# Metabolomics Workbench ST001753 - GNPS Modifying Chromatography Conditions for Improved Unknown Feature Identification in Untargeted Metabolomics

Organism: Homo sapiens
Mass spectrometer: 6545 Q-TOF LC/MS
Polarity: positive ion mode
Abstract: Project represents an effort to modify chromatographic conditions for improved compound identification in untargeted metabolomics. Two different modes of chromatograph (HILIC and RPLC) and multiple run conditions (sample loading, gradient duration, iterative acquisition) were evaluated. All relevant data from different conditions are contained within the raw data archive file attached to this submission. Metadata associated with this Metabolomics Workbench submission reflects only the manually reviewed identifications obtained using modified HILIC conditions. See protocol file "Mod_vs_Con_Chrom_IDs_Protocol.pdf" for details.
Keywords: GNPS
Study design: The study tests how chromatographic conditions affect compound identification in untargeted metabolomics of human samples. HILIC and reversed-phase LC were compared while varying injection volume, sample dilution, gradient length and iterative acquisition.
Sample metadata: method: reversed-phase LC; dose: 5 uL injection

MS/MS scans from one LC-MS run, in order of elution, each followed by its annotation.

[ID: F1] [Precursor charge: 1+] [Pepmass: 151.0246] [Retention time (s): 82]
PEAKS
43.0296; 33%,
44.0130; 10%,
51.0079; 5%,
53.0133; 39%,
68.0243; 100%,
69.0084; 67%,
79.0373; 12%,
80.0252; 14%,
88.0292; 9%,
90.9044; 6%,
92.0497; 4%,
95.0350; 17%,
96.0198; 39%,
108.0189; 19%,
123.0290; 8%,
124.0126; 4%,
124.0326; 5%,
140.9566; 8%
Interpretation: Likely formula C5H2N4O2 ([M+H]+, ion C5H3N4O2+). Estimated probability 0.91.
Chance of each structure for C5H2N4O2 [M+H]+: 1H-purine-6,8-dione, O=C1N=c2nc[nH]c(=O)c2=N1 6%; purine-2,6-dione, O=C1N=C2N=CN=C2C(=O)N1 4%; other 90%
Peak assignments: 124.0126 C4H2N3O2+ (HCN lost); 123.0290 C4H3N4O+ (CO lost); 108.0189 C4H2N3O+ (HNCO lost); 96.0198 C3H2N3O+ (C2HNO lost); 69.0084 C2HN2O+ (C3H2N2O lost); 53.0133 C2HN2+ (C3H2N2O2 lost)

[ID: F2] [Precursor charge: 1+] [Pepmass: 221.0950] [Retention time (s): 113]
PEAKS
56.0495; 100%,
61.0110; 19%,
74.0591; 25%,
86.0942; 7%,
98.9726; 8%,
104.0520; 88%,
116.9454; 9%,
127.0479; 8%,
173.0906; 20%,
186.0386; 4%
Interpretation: Likely formula C8H16N2O3S ([M+H]+, ion C8H17N2O3S+). Class: Carboxylic acids and derivatives. Estimated probability 0.97.
Chance of each structure for C8H16N2O3S [M+H]+: H-Met-Ala-OH, CSCCC(N)C(=O)NC(C)C(=O)O 43%; Alanyl-methionine, CSCCC(NC(=O)C(C)N)C(=O)O 21%; other 36%
Peak assignments: 173.0906 C7H13N2O3+ (CH4S lost); 104.0520 C4H10NS+; 74.0591 C3H8NO+; 61.0110 C2H5S+; 56.0495 C3H6N+

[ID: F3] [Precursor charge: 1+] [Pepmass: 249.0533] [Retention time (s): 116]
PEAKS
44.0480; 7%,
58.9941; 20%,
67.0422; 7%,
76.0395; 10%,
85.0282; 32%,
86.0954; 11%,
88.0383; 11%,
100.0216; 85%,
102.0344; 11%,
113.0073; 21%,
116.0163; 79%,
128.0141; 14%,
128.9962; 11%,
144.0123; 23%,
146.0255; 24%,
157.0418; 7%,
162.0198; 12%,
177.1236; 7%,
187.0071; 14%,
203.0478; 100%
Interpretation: Likely formula C8H12N2O5S ([M+H]+, ion C8H13N2O5S+). Class: Carboxylic acids and derivatives. Estimated probability 0.96.
Chance of each structure for C8H12N2O5S [M+H]+: CC1(C(=O)O)NC(C(=O)NCC(=O)O)CS1 (in silico) 17%; O=C(O)CNC(=O)C1CSCC(C(=O)O)N1 (in silico) 3%; other 80%
Peak assignments: 203.0478 C7H11N2O3S+ (CH2O2 lost); 162.0198 C5H8NO3S+ (C3H5NO2 lost); 157.0418 C6H9N2OS+ (C2H4O4 lost); 146.0255 C5H8NO2S+; 116.0163 C4H6NOS+; 102.0344 C7H4N+; 100.0216 C4H6NS+; 88.0383 C3H6NO2+; 86.0954 C5H12N+; 85.0282 C4H5O2+; 76.0395 C2H6NO2+; 58.9941 C2H3S+; 44.0480 C2H6N+

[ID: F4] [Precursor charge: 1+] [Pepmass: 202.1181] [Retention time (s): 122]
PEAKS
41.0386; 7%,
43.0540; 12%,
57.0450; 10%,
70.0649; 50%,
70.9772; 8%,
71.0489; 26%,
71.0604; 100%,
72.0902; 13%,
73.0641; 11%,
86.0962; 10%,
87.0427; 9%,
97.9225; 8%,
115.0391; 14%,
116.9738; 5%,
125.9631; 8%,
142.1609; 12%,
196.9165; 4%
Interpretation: Likely formula C8H15N3O3 ([M+H]+, ion C8H16N3O3+). Class: Carboxylic acids and derivatives. Estimated probability 0.91.
Chance of each structure for C8H15N3O3 [M+H]+: 2-Oxo-5-(3,3-dimethylguanidine-1-yl)pentanoic acid, CN(C)C(N)=NCCCC(=O)C(=O)O 32%; 5-(3,3'-dimethylguanidino)-2-oxopentanoate, CN=C(NC)NCCCC(=O)C(=O)O 26%; CN(C)NC=NCCCC(=O)C(=O)O 5%; other 37%
Peak assignments: 115.0391 C5H7O3+ (C3H9N3 lost); 87.0427 C4H7O2+; 86.0962 C5H12N+; 71.0604 C3H7N2+; 71.0489 C4H7O+; 70.0649 C4H8N+; 57.0450 C2H5N2+; 43.0540 C3H7+; 41.0386 C3H5+

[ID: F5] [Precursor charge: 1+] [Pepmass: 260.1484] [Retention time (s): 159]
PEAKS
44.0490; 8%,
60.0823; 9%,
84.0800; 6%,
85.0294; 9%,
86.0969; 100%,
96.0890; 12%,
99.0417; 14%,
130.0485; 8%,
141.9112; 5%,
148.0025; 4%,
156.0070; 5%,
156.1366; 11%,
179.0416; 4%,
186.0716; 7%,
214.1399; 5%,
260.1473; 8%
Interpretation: The ion is C12H22NO5+. Class: Carboxylic acids and derivatives. Estimated probability 0.93.
Peak assignments: 260.1473 C12H22NO5+ (precursor); 156.1366 C9H18NO+; 130.0485 C5H8NO3+; 86.0969 C5H12N+; 84.0800 C5H10N+; 44.0490 C2H6N+

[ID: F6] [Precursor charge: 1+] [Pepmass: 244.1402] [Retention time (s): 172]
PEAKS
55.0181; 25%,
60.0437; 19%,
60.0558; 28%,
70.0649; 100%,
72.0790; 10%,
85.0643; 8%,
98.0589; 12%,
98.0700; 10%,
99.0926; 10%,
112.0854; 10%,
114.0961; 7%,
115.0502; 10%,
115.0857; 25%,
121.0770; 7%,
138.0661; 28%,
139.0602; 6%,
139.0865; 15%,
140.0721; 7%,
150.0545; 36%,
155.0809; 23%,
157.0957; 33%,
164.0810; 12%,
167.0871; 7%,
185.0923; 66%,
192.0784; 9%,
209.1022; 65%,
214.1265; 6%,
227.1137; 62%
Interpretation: The ion is C9H18N5O3+. Estimated probability 0.97.
Peak assignments: 227.1137 C9H15N4O3+ (NH3 lost); 209.1022 C9H13N4O2+ (H2O + NH3 lost); 185.0923 C8H13N2O3+ (CH5N3 lost); 164.0810 C8H10N3O+ (CH8N2O2 lost); 157.0957 C7H13N2O2+ (C2H5N3O lost); 155.0809 C7H11N2O2+ (C2H7N3O lost); 139.0865 C7H11N2O+; 139.0602 C5H7N4O+; 138.0661 C6H8N3O+; 115.0857 C5H11N2O+; 115.0502 C4H7N2O2+; 112.0854 C5H10N3+; 98.0700 C4H8N3+; 98.0589 C5H8NO+; 85.0643 C5H9O+; 70.0649 C4H8N+; 60.0437 C2H6NO+; 55.0181 C3H3O+

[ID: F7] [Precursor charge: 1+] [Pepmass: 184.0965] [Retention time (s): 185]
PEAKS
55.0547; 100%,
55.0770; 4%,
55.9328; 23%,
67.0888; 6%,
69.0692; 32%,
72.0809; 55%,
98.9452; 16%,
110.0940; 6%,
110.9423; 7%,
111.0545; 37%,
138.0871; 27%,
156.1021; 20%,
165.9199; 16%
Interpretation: The ion is C9H14NO3+. Possibly formed in the source. Estimated probability 0.96.
Peak assignments: 156.1021 C8H14NO2+ (CO lost); 72.0809 C4H10N+; 69.0692 C5H9+; 55.0547 C4H7+

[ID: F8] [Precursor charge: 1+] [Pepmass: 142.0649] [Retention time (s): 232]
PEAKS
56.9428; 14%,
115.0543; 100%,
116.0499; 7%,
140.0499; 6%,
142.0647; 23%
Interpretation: The ion is C10H8N+. Estimated probability 0.99.
Peak assignments: 142.0647 C10H8N+ (precursor); 116.0499 C8H6N+ (C2H2 lost); 115.0543 C9H7+ (HCN lost)
